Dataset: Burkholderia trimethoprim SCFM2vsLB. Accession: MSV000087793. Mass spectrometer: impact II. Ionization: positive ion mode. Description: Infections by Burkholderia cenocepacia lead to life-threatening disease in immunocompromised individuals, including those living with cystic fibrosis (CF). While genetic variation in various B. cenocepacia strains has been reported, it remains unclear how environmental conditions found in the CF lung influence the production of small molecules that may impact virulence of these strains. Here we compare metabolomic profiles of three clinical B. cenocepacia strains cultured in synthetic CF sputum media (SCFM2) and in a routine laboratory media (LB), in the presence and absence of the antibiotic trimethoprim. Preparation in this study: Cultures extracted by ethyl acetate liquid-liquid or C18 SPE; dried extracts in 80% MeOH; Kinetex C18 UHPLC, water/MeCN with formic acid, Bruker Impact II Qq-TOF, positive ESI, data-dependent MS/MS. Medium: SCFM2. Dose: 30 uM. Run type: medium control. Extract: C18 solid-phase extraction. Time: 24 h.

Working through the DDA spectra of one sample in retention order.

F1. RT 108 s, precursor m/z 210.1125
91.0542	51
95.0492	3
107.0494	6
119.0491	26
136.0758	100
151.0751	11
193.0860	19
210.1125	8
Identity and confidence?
Formula C11H15NO3, ion [M+H]+. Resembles Tyrosine ethyl ester (CCOC(=O)C(N)Cc1ccc(O)cc1) but not peak for peak; possibly an isomer.
Fragment ions: 91.0542 = C7H7+ | 107.0494 = C7H7O+ | 119.0491 = C8H7O+ (loss of C3H9NO2) | 136.0758 = C8H10NO+ (loss of C3H6O2) | 151.0751 = C9H11O2+ (loss of C2H5NO) | 193.0860 = C11H13O3+ (loss of NH3) | 210.1125 = C11H16NO3+ (precursor)

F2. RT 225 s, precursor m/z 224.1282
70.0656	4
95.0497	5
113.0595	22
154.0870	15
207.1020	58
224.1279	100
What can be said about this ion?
The ion is C12H18NO3+. (p = 0.98).
Fragment ions: 70.0656 = C4H8N+ | 95.0497 = C6H7O+ | 113.0595 = C6H9O2+ | 154.0870 = C8H12NO2+ (loss of C4H6O) | 207.1020 = C12H15O3+ (loss of NH3) | 224.1279 = C12H18NO3+ (precursor)

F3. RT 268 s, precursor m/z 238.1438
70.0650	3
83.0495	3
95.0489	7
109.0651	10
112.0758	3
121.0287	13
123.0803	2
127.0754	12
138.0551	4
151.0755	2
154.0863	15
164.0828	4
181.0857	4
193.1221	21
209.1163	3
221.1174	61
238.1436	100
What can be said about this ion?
The ion is C13H20NO3+. (p = 0.99).
Fragment ions: 70.0650 = C4H8N+ | 83.0495 = C5H7O+ | 95.0489 = C6H7O+ | 109.0651 = C7H9O+ | 112.0758 = C6H10NO+ | 121.0287 = C7H5O2+ | 127.0754 = C7H11O2+ | 138.0551 = C7H8NO2+ | 154.0863 = C8H12NO2+ (loss of C5H8O) | 181.0857 = C10H13O3+ (loss of C3H7N) | 193.1221 = C12H17O2+ (loss of CH3NO) | 209.1163 = C12H17O3+ (loss of CH3N) | 221.1174 = C13H17O3+ (loss of NH3) | 238.1436 = C13H20NO3+ (precursor)

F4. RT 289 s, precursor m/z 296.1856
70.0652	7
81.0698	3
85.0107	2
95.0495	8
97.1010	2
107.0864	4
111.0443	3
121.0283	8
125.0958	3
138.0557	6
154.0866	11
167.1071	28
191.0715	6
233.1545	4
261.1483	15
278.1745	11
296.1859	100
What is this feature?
The ion is C16H26NO4+. (p = 0.99).
Fragment ions: 70.0652 = C4H8N+ | 81.0698 = C6H9+ | 95.0495 = C6H7O+ | 97.1010 = C7H13+ | 107.0864 = C8H11+ | 111.0443 = C6H7O2+ | 121.0283 = C7H5O2+ | 125.0958 = C8H13O+ | 138.0557 = C7H8NO2+ | 154.0866 = C8H12NO2+ | 167.1071 = C10H15O2+ | 233.1545 = C15H21O2+ (loss of CH5NO2) | 261.1483 = C16H21O3+ (loss of H2O + NH3) | 278.1745 = C16H24NO3+ (loss of H2O) | 296.1859 = C16H26NO4+ (precursor)

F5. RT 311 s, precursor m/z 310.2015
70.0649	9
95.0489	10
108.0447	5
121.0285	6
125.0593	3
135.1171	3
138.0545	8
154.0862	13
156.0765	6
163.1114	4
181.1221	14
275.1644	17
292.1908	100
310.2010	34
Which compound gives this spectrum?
The ion is C17H28NO4+. (p = 1.00).
Fragment ions: 70.0649 = C4H8N+ | 95.0489 = C6H7O+ | 108.0447 = C6H6NO+ | 121.0285 = C7H5O2+ | 138.0545 = C7H8NO2+ | 154.0862 = C8H12NO2+ | 181.1221 = C11H17O2+ | 275.1644 = C17H23O3+ (loss of H2O + NH3) | 292.1908 = C17H26NO3+ (loss of H2O) | 310.2010 = C17H28NO4+ (precursor)

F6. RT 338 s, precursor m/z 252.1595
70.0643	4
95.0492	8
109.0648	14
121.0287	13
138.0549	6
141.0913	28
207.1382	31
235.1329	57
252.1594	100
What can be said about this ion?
The ion is C14H22NO3+. Likely class: Pyrans. (p = 1.00).
Fragment ions: 70.0643 = C4H8N+ | 95.0492 = C6H7O+ | 109.0648 = C7H9O+ | 121.0287 = C7H5O2+ | 138.0549 = C7H8NO2+ | 141.0913 = C8H13O2+ | 207.1382 = C13H19O2+ (loss of CH3NO) | 235.1329 = C14H19O3+ (loss of NH3) | 252.1594 = C14H22NO3+ (precursor)

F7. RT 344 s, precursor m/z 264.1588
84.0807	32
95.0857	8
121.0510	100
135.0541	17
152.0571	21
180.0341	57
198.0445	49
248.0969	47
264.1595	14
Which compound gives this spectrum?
No annotation.

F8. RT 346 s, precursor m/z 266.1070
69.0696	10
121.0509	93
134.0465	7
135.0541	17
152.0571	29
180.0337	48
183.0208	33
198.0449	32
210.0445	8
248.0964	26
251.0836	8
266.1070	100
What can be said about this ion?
C11H16N5OS+; most likely C11H15N5OS as [M+H]+. No structure assigned. Likely class: Imidazopyrimidines. (p = 0.96).
Structure candidates for C11H15N5OS [M+H]+, most likely first: CC(C)=CCNc1nc(S(C)=O)nc2nc[nH]c12 (in silico): 0.21 | something else: 0.79
Fragment ions: 69.0696 = C5H9+ | 121.0509 = C5H5N4+ | 134.0465 = C5H4N5+ | 135.0541 = C7H7N2O+ | 152.0571 = C5H6N5O+ | 180.0337 = C6H6N5S+ (loss of C5H10O) | 198.0449 = C6H8N5OS+ (loss of C5H8) | 210.0445 = C7H8N5OS+ (loss of C4H8) | 248.0964 = C11H14N5S+ (loss of H2O) | 266.1070 = C11H16N5OS+ (precursor)

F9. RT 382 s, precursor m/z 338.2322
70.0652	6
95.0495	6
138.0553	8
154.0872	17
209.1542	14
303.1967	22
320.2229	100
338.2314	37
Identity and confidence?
C19H32NO4+; most likely C19H31NO4 as [M+H]+. No structure assigned. (p = 0.78).
Fragment ions: 70.0652 = C4H8N+ | 95.0495 = C6H7O+ | 138.0553 = C7H8NO2+ | 154.0872 = C8H12NO2+ | 209.1542 = C13H21O2+ | 303.1967 = C19H27O3+ (loss of H2O + NH3) | 320.2229 = C19H30NO3+ (loss of H2O) | 338.2314 = C19H32NO4+ (precursor)

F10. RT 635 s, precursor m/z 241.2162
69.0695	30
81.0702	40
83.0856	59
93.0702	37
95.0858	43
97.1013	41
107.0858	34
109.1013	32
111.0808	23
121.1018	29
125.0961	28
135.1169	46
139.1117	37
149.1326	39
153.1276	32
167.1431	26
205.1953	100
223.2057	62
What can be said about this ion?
The ion is C15H29O2+. (p = 1.00).
Fragment ions: 69.0695 = C5H9+ | 81.0702 = C6H9+ | 83.0856 = C6H11+ | 93.0702 = C7H9+ | 95.0858 = C7H11+ | 97.1013 = C7H13+ | 107.0858 = C8H11+ | 109.1013 = C8H13+ | 111.0808 = C7H11O+ | 121.1018 = C9H13+ | 125.0961 = C8H13O+ | 139.1117 = C9H15O+ | 153.1276 = C10H17O+ (loss of C5H12O) | 167.1431 = C11H19O+ (loss of C4H10O) | 205.1953 = C15H25+ (loss of 2 H2O) | 223.2057 = C15H27O+ (loss of H2O)

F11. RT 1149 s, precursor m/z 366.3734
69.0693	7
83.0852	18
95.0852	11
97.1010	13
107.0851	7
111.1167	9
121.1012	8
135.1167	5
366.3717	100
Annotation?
The ion is C24H48NO+. (p = 0.97).
Fragment ions: 69.0693 = C5H9+ | 83.0852 = C6H11+ | 95.0852 = C7H11+ | 97.1010 = C7H13+ | 107.0851 = C8H11+ | 111.1167 = C8H15+ | 121.1012 = C9H13+ | 135.1167 = C10H15+ | 366.3717 = C24H48NO+ (precursor)
